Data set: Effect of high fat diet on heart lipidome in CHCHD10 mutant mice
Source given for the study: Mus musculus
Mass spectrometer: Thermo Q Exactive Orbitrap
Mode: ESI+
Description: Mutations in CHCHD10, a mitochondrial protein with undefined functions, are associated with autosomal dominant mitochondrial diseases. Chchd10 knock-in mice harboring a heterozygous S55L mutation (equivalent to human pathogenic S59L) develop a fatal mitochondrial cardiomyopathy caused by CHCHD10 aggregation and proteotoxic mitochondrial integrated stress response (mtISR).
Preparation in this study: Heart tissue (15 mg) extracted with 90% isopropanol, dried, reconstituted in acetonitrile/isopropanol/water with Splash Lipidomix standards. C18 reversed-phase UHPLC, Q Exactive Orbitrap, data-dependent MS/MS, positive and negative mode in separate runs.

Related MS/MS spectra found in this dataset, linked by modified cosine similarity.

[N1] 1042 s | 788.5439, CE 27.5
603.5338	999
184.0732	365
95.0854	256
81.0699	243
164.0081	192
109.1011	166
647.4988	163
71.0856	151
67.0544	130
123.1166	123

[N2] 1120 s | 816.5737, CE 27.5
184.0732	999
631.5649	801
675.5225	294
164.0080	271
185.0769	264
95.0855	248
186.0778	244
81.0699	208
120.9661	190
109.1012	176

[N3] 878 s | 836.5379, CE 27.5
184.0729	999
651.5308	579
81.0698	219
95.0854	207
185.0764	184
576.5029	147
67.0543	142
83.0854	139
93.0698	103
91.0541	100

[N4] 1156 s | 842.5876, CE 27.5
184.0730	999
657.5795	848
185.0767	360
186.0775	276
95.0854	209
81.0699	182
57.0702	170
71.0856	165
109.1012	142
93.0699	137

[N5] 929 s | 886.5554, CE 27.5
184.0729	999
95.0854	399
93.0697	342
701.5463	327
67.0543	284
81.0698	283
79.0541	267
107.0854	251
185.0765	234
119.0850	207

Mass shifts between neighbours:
N4 - N1: 54.0437 (+C4H6)
N4 - N3: 6.0497 (+H6)
N2 - N1: 28.0297 (+C2H4)
N5 - N3: 50.0175 (+C4H2)

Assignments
N4: Level 3: PS 40:3 | C46H84NO10P | [M+H]+.
N1: phosphatidylserine; PS 36:2; C42H78NO10P; [M+H]+.
N3: Assigned ions: 95.0854 C7H11+, 81.0698 C6H9+. Ion C46H79NO10P+, likely [M+H]+ of C46H78NO10P; structure open. Class: Glycerophospholipids.
N2: [M+H]+ of PS 38:2, C44H82NO10P.
N5: Fragment formulas: 95.0854 C7H11+, 93.0697 C7H9+, 67.0543 C5H7+. Level 3: PS 44:9 | C50H80NO10P | [M+H]+.
